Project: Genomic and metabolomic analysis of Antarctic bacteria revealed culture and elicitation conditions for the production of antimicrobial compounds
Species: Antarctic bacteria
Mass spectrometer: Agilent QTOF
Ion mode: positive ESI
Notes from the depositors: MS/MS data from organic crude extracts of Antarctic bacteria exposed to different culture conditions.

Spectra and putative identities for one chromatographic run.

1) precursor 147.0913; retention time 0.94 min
51.0110:999 77.0207:378 78.0245:270 52.0171:162 75.0061:124 65.0103:91 104.0246:79 131.0347:78 91.0323:63 63.0065:62 67.0272:54[C3H3N2+ loss of C6H8] 66.0256:47 54.0271:45 65.0265:32
Result: Composition C9H11N2+; not identified further. This ion alone may not settle the call.

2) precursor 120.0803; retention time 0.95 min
51.0098:999 50.0015:491[C3N+ loss of C5H10] 55.9200:116 89.0121:64 64.9301:55 75.0051:54
Result: Composition C8H10N+; not identified further.

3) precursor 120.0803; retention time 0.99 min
51.0087:999 50.0016:334[C3N+ loss of C5H10] 73.9933:194 63.0047:144 75.0040:54 55.9194:46 64.0086:44 61.9967:36
Result: Composition C8H10N+; not identified further.

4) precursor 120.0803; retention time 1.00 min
51.0101:999 50.0027:709[C3N+ loss of C5H10] 52.0055:116 65.0236:80 72.9924:75 66.0301:74 52.0178:68[C3H2N+ loss of C5H8] 63.0088:57 75.0026:41 62.0030:20
Result: Composition C8H10N+; not identified further.

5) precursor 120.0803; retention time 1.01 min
50.0020:999[C3N+ loss of C5H10] 51.0104:979 64.0085:215 61.9979:123 63.0057:116 65.0221:94 89.0151:26
Result: Composition C8H10N+; not identified further.

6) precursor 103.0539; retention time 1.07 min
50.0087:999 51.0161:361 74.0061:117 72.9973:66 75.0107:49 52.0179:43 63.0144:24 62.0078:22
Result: No confident match or formula.

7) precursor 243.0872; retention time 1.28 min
77.0388:999[C6H5+ loss of C6H6N4O2] 51.0222:337[C4H3+ loss of C8H8N4O2] 91.0528:254[C7H7+ loss of C5H4N4O2] 78.0423:189 89.0375:166[C7H5+ loss of C5H6N4O2] 116.0489:150[C8H6N+ loss of C4H5N3O2] 103.0526:144[C8H7+ loss of C4H4N4O2] 90.0431:81 102.0450:77 65.0374:76[C5H5+ loss of C7H6N4O2] 104.0492:51[C7H6N+ loss of C5H5N3O2] 102.0327:50[C7H4N+ loss of C5H7N3O2] 129.0438:47[C8H5N2+ loss of C4H6N2O2] 117.0556:38
Result: Level 3: C12H10N4O2 | [M+H]+ | lumichrome or isomer | Cc1cc2nc3nc(O)nc(O)c3nc2cc1C

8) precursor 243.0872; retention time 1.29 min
77.0387:999[C6H5+ phenyl] 51.0229:158[C4H3+ loss of C8H8N4O2] 103.0535:146[C8H7+ loss of C4H4N4O2] 89.0380:100[C7H5+ loss of C5H6N4O2] 116.0494:95[C8H6N+ loss of C4H5N3O2] 78.0409:89 91.0542:82[C7H7+ loss of C5H4N4O2] 65.0371:63[C5H5+ loss of C7H6N4O2] 104.0512:61 102.0315:34 66.0405:34 102.0454:29 63.0226:28[C5H3+ loss of C7H8N4O2] 75.0210:27
Result: [M+H]+ of lumichrome (C12H10N4O2); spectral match. Cc1cc2nc3nc(O)nc(O)c3nc2cc1C A positional isomer or stereoisomer could give the same spectrum.

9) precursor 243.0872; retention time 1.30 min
77.0387:999[C6H5+ phenyl] 51.0226:307[C4H3+ loss of C8H8N4O2] 103.0534:169[C8H7+ loss of C4H4N4O2] 91.0528:142[C7H7+ loss of C5H4N4O2] 65.0368:120[C5H5+ loss of C7H6N4O2] 116.0478:110[C8H6N+ loss of C4H5N3O2] 89.0376:107[C7H5+ loss of C5H6N4O2] 78.0423:56 75.0218:53 102.0446:52 104.0534:43 90.0338:34[C6H4N+ loss of C6H7N3O2] 90.0439:29 54.0396:27
Result: lumichrome, C12H10N4O2, [M+H]+, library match (level 2). SMILES c1c(C)c(C)cc2nc3nc(O)nc(O)c3nc12

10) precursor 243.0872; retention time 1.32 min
77.0379:999[C6H5+ loss of C6H6N4O2] 51.0239:195[C4H3+ loss of C8H8N4O2] 65.0378:106[C5H5+ loss of C7H6N4O2] 89.0381:102[C7H5+ loss of C5H6N4O2] 103.0544:93[C8H7+ loss of C4H4N4O2] 91.0532:84[C7H7+ loss of C5H4N4O2] 118.0532:77 78.0421:69 76.0291:46 102.0371:35 90.0357:31 63.0244:31 116.0529:29 104.0464:28
Result: Tentative: lumichrome (C12H10N4O2, [M+H]+), Cc1cc2nc3nc(O)nc(O)c3nc2cc1C, or a close isomer.

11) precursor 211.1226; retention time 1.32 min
127.0538:999[C10H7+ loss of C4H8N2] 77.0377:877[C6H5+ loss of C8H10N2] 154.0630:748[C11H8N+ loss of C3H7N] 101.0385:510[C8H5+ loss of C6H10N2] 128.0514:508 89.0386:471[C7H5+ loss of C7H10N2] 115.0536:423[C9H7+ loss of C5H8N2] 140.0479:388[C10H6N+ loss of C4H9N] 126.0475:310 181.0755:303[C12H9N2+ loss of C2H6] 129.0534:284 78.0438:278 114.0458:258 53.0125:164[C2HN2+ loss of C12H14]
Result: Likely formula C14H14N2 ([M+H]+, ion C14H15N2+).
Ranked candidates for C14H14N2 [M+H]+: 0.41 1-propyl-9H-pyrido[3,4-b]indole, CCCc1nccc2c1[nH]c1ccccc12 | 0.59 other

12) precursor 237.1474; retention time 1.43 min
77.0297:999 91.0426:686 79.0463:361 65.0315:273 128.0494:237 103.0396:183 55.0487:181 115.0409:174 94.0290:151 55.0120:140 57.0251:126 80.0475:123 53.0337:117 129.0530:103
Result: No annotation.
